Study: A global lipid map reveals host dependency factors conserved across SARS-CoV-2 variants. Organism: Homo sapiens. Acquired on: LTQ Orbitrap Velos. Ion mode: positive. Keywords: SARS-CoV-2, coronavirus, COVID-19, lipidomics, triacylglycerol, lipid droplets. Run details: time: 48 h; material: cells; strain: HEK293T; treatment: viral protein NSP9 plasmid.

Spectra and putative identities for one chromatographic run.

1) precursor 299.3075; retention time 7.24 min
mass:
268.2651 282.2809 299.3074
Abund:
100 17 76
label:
[C17H34NO+ loss of CH5N] [C18H36NO+ loss of NH3] [precursor]
-> C18H39N2O+; most likely C18H38N2O as [M+H]+. No structure assigned.
Structure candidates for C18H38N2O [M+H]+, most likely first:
N-[3-(methylamino)propyl]tetradecanamide, CCCCCCCCCCCCCC(=O)NCCCNC: 0.44
not listed: 0.56

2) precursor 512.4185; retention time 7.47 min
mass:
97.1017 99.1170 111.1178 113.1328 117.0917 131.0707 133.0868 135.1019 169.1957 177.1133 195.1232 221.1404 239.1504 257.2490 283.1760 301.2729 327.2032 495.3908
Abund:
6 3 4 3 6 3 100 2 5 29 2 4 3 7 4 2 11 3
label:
[C7H13+] - [C8H15+] - [C6H13O2+] - [C6H13O3+] - [C12H25+] [C8H17O4+] - - - [C16H33O2+] - - [C14H31O8+] -
-> C26H58NO8+; most likely C26H54O8 as [M+NH4]+. No structure assigned. Class: Organooxygen compounds.
Structure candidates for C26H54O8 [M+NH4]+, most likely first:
Dodecylheptaglycol, CCCCCCCCCCCCOCCOCCOCCOCCOCCOCCOCCO: 0.38
CCCCCCCCCCC(C)OCCOCCOCCOCCOCCOCCOCCO (in silico): 0.04
CCCCCCCC(CCCC)OCCOCCOCCOCCOCCOCCOCCO: 0.04
not listed: 0.54

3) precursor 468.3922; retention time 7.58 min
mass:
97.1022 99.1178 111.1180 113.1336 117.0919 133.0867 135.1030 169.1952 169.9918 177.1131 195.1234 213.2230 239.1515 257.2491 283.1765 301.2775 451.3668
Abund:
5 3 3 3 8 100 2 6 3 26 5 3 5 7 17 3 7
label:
[C7H13+] - - - [C6H13O2+] - - [C12H25+] - - [C8H19O5+] - - [C16H33O2+] [C12H27O7+] - [C24H51O7+ loss of NH3]
-> C24H54NO7+; most likely C24H50O7 as [M+NH4]+. No structure assigned. Class: Organooxygen compounds.
Structure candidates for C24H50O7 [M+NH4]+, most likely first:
Hexaethylene glycol monododecyl ether, CCCCCCCCCCCCOCCOCCOCCOCCOCCOCCO: 0.55
not listed: 0.45

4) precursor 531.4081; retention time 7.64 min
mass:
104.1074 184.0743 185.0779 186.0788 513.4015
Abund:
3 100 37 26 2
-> Unknown.

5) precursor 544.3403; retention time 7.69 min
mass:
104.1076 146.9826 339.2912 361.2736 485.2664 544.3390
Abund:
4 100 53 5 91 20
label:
- [C2H5NaO4P+] [C21H39O3+] [C21H38NaO3+] [C23H43NaO7P+ loss of C3H9N] [precursor]
-> C26H52NNaO7P+; most likely C26H52NO7P as [M+Na]+. No structure assigned. Class: Glycerophospholipids.

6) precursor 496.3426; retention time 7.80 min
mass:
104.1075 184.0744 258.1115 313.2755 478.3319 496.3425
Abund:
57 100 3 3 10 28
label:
[C5H14NO+] [C5H15NO4P+] - - [C24H49NO6P+ loss of H2O] [precursor]
-> [M+H]+ of LPC 16:0, C24H50NO7P (rule-based lipid annotation).

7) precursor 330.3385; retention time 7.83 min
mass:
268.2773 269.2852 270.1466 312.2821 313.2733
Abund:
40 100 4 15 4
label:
- [C18H37O+ loss of C2H7NO] - - -
-> The ion is C20H44NO2+.
Structure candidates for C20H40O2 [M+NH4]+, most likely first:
eicosanoate, CCCCCCCCCCCCCCCCCCCC(=O)O: 0.49
ethyl stearate, CCCCCCCCCCCCCCCCCC(=O)OCC: 0.08
[3-methyl-3-(4,8,12-trimethyltridecyl)oxiran-2-yl]methanol, CC(C)CCCC(C)CCCC(C)CCCC1(C)OC1CO: 0.06
Decyl decanoate, CCCCCCCCCCOC(=O)CCCCCCCCC: 0.03
not listed: 0.34

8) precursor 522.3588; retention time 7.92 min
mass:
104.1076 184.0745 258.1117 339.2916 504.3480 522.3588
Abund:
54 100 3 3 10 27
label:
[C5H14NO+] [C5H15NO4P+] - - [C26H51NO6P+ loss of H2O] [precursor]
-> LPC 18:1, C26H52NO7P, [M+H]+; lysophosphatidylcholine by its class-specific fragments.

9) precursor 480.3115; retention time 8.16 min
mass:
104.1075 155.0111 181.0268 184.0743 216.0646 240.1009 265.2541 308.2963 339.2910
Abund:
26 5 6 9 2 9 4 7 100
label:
[C5H14NO+] [C3H8O5P+] [C5H10O5P+] [C5H15NO4P+] - [C8H19NO5P+] - [C20H38NO+] [C21H39O3+]
-> The ion is C23H47NO7P+. Class: Glycerophospholipids.

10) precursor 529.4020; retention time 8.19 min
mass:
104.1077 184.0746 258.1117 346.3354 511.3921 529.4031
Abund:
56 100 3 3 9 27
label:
[C5H14NO+] [C9H12O4+•] - - [C32H51N2O3+ loss of H2O] [precursor]
-> Level 4: C32H53N2O4+.

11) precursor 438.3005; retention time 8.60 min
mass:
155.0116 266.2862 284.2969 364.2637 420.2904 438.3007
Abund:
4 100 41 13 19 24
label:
[C3H8O5P+] [C18H36N+] [C18H38NO+] - [C21H43NO5P+ loss of H2O] [precursor]
-> Lipid LPE O-16:1 (C21H44NO6P, [M+H]+), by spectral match. Double-bond position and branching are not determined. Compound class: ether lysophosphatidylethanolamine.

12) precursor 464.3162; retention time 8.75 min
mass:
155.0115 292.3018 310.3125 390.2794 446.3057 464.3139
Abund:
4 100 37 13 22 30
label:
- [C20H38N+] [C20H40NO+] [C20H41NO4P+ loss of C3H6O2] [C23H45NO5P+ loss of H2O] [precursor]
-> [M+H]+ of LPE O-18:2, C23H46NO6P.

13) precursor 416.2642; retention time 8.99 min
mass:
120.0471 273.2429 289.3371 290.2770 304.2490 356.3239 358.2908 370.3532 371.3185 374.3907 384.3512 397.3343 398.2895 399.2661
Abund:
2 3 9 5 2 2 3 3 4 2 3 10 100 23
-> No confident match or formula.

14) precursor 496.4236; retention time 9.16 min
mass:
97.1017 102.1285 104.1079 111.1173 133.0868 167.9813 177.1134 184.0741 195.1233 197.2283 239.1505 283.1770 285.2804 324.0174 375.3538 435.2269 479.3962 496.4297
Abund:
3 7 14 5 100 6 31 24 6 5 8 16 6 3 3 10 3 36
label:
- - - [C8H15+] - - - - [C8H19O5+] [C14H29+] [C10H23O6+] [C12H27O7+] - - - - - -
-> C26H58NO7+; most likely C26H54O7 as [M+NH4]+. No structure assigned. Class: Organooxygen compounds.
Structure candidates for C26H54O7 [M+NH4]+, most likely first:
3,6,9,12,15,18-Hexaoxadotriacontan-1-ol, CCCCCCCCCCCCCCOCCOCCOCCOCCOCCOCCO: 0.41
CCCCCCCCCCCCC(C)OCCOCCOCCOCCOCCOCCO (in silico): 0.07
not listed: 0.52

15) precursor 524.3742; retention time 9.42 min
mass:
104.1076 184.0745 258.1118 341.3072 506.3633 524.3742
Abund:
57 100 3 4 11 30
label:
[C5H14NO+] [C5H15NO4P+] - - [C26H53NO6P+ loss of H2O] [precursor]
-> [M+H]+ of LPC 18:0, C26H54NO7P (rule-based lipid annotation). The spectrum gives chain length, not branching or attachment site.

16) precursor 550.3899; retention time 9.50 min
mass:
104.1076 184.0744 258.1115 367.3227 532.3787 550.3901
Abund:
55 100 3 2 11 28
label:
[C5H14NO+] [C5H15NO4P+] - - [C28H55NO6P+ loss of H2O] [precursor]
-> LPC 20:1, C28H56NO7P, [M+H]+; lysophosphatidylcholine by its class-specific fragments.

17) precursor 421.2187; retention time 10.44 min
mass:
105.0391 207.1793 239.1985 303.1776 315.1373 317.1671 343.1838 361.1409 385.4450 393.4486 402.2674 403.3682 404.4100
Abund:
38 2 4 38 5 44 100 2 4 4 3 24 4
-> No annotation.

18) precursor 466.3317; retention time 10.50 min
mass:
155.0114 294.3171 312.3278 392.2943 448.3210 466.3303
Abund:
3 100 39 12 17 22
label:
- [C20H40N+] [C20H42NO+] [C20H43NO4P+ loss of C3H6O2] [C23H47NO5P+ loss of H2O] [precursor]
-> C23H49NO6P+; most likely C23H48NO6P as [M+H]+. No structure assigned. Class: Glycerophospholipids.

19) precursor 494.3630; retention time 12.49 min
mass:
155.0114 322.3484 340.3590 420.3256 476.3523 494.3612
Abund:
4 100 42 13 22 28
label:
[C3H8O5P+] [C22H44N+] [C22H46NO+] [C22H47NO4P+ loss of C3H6O2] [C25H51NO5P+ loss of H2O] [precursor]
-> [M+H]+ of LPE O-20:1, C25H52NO6P.

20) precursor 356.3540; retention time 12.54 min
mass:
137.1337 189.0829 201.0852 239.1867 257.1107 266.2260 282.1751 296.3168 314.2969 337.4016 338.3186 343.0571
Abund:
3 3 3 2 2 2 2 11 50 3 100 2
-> The ion is C22H46NO2+.

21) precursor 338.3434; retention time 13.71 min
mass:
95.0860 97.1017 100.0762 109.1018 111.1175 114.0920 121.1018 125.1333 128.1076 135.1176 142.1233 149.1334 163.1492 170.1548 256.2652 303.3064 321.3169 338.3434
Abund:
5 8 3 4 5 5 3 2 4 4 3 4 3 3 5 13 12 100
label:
[C7H11+] [C7H13+] [C5H10NO+] [C8H13+] [C8H15+] [C6H12NO+] [C9H13+] [C9H17+] [C7H14NO+] [C10H15+] [C8H16NO+] [C11H17+] [C12H19+] [C10H20NO+] - [C22H39+ loss of H2O + NH3] [C22H41O+ loss of NH3] [precursor]
-> [M+H]+ of FA 22:1 amide, C22H43NO; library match, given at the level the spectrum supports. Double-bond position and branching are not determined. Compound class: fatty acid amide.

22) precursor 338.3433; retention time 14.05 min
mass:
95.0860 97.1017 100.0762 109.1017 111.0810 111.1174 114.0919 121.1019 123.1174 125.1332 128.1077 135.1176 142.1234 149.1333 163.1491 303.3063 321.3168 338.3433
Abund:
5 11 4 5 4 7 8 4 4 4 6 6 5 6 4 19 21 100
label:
- [C7H13+] - [C8H13+] - [C8H15+] [C6H12NO+] [C9H13+] [C9H15+] [C9H17+] [C7H14NO+] [C10H15+] [C8H16NO+] [C11H17+] [C12H19+] [C22H39+ loss of H2O + NH3] [C22H41O+ loss of NH3] [precursor]
-> Lipid FA 22:1 amide (C22H43NO, [M+H]+), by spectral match. The chain is known only by its carbons and double bonds. Compound class: fatty acid amide.

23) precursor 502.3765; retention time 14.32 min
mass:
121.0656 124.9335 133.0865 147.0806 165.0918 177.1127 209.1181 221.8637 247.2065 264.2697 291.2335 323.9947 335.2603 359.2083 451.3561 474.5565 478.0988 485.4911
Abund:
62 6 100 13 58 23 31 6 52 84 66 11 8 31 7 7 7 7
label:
[C8H9O+] - - [C10H11O+] [C10H13O2+] - [C12H17O3+] - [C17H27O+] [C18H34N+] - - - [C18H31O7+] - - - -
-> The ion is C27H52NO7+. Class: Benzene and substituted derivatives.

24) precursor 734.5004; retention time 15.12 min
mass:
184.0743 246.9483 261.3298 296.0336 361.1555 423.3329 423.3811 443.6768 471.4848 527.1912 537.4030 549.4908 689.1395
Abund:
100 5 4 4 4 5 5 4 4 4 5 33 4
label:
- - - [C12H11NO6P+] - [C22H47O7+] - - - - - [C35H65O4+] -
-> Lipid: PS 32:1 (C38H72NO10P, [M+H]+).

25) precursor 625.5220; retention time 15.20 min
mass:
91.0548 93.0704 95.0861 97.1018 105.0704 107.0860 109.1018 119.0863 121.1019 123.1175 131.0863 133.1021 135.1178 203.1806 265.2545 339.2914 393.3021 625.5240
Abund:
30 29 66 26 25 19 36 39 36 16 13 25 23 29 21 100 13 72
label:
[C7H7+] [C7H9+] [C7H11+] [C7H13+] [C8H9+] [C8H11+] [C8H13+] [C9H11+] [C9H13+] [C9H15+] [C10H11+] [C10H13+] [C10H15+] [C15H23+] [C18H33O+] [C21H39O3+] [C24H41O4+] [precursor]
-> C41H69O4+; most likely C41H70O5 as [M+H-H2O]+. No structure assigned. Class: Glycerolipids.

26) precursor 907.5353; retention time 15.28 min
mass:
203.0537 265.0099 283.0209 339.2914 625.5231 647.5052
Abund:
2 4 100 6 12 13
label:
- - [C6H13NaO9P+] [C21H39O3+] [C41H69O4+] -
-> C47H81NaO13P+; most likely C47H81O13P as [M+Na]+. No structure assigned. Class: Glycerophospholipids.

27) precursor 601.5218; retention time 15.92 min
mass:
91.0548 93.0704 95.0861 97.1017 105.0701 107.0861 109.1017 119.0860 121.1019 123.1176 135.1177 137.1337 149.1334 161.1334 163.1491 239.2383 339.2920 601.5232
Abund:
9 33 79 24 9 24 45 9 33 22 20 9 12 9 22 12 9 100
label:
[C7H7+] [C7H9+] [C7H11+] [C7H13+] [C8H9+] [C8H11+] [C8H13+] [C9H11+] [C9H13+] [C9H15+] [C10H15+] [C10H17+] [C11H17+] [C12H17+] [C12H19+] [C16H31O+] [C21H39O3+] [precursor]
-> C39H69O4+; most likely C39H70O5 as [M+H-H2O]+. No structure assigned. Class: Glycerolipids.

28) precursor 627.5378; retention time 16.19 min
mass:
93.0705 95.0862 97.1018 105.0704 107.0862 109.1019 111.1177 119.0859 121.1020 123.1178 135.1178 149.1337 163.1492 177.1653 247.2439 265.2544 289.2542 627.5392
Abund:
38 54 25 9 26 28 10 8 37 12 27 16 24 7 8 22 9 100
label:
[C7H9+] [C7H11+] [C7H13+] [C8H9+] [C8H11+] [C8H13+] [C8H15+] [C9H11+] [C9H13+] [C9H15+] [C10H15+] [C11H17+] [C12H19+] [C13H21+] [C18H31+] [C18H33O+] [C20H33O+] [precursor]
-> C41H71O4+; most likely C41H72O5 as [M+H-H2O]+. No structure assigned. Class: Glycerolipids.

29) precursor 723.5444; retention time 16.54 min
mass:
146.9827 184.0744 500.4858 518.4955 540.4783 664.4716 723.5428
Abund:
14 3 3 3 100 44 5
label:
[C2H5NaO4P+] - - - [C34H63NNaO2+] [C36H68NNaO6P+ loss of C3H9N] [precursor]
-> [M+Na]+ of SM 34:2;O2, C39H77N2O6P.
